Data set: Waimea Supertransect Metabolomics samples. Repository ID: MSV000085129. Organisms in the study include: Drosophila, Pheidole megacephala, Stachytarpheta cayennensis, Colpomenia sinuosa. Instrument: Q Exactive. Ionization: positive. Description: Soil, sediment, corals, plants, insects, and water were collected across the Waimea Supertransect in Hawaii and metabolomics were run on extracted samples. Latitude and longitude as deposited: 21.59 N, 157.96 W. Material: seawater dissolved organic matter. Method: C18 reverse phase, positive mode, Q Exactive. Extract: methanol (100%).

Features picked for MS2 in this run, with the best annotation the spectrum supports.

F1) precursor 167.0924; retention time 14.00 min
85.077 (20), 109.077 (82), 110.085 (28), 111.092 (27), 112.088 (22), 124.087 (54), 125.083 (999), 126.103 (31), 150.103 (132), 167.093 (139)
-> Likely formula C7H10N4O ([M+H]+, ion C7H11N4O+). Likely class: Organonitrogen compounds.
Peak formulas, by exact mass: 167.093 precursor | 125.083 C5H9N4+ | 124.087 C6H10N3+ | 109.077 C6H9N2+
Possible structures for C7H10N4O [M+H]+ (probability): 9% CC(=O)Nc1nc(C)nc(C)n1 (in silico) | 5% CC(=O)Nc1nnc(C)c(C)n1 (in silico) | 4% N-(4-amino-2-methylpyrimidin-5-yl)acetamide, CC(=O)Nc1cnc(C)nc1N | 82% none of these

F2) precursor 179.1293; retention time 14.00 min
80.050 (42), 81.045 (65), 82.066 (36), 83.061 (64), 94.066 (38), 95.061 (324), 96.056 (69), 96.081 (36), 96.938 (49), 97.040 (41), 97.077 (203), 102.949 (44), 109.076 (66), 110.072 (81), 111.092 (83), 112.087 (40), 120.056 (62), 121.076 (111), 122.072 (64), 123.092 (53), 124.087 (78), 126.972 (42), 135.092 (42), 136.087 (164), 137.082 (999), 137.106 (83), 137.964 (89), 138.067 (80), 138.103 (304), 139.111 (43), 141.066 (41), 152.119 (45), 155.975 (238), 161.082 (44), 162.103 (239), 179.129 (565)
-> Ion formula C9H15N4+; adduct and structure open.
Peak formulas, by exact mass: 179.129 precursor | 162.103 C9H12N3+ | 152.119 C8H14N3+ | 138.103 C7H12N3+ | 137.082 C6H9N4+ | 136.087 C7H10N3+ | 135.092 C8H11N2+ | 124.087 C6H10N3+ | 123.092 C7H11N2+ | 122.072 C6H8N3+ | 121.076 C7H9N2+ | 120.056 C6H6N3+ | 111.092 C6H11N2+ | 110.072 C5H8N3+ | 109.076 C6H9N2+ | 97.077 C5H9N2+ | 96.056 C4H6N3+ | 95.061 C5H7N2+ | 83.061 C4H7N2+ | 81.045 C4H5N2+ | 80.050 C5H6N+

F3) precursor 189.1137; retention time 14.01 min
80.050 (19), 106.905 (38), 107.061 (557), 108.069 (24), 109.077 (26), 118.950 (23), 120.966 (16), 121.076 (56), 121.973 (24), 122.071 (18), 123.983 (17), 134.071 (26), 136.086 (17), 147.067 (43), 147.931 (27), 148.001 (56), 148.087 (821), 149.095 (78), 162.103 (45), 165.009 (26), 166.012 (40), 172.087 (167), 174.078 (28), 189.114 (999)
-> Ion formula C10H13N4+; adduct and structure open.
Peak formulas, by exact mass: 189.114 precursor | 172.087 C10H10N3+ | 162.103 C9H12N3+ | 148.087 C8H10N3+ | 147.067 C7H7N4+ | 121.076 C7H9N2+ | 107.061 C6H7N2+

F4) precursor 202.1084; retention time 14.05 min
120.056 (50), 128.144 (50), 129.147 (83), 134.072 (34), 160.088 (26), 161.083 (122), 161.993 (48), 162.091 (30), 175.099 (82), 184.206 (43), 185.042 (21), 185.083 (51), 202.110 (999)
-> Ion formula C10H12N5+; adduct and structure open.
Peak formulas, by exact mass: 202.110 precursor | 185.083 C10H9N4+ | 175.099 C9H11N4+ | 162.091 C8H10N4+• | 161.083 C8H9N4+ | 160.088 C9H10N3+ | 134.072 C7H8N3+ | 120.056 C6H6N3+

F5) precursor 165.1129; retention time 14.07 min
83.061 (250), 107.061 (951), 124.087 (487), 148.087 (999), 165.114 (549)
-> Ion formula C8H13N4+; adduct and structure open.
Peak formulas, by exact mass: 165.114 precursor | 148.087 C8H10N3+ | 124.087 C6H10N3+ | 107.061 C6H7N2+ | 83.061 C4H7N2+
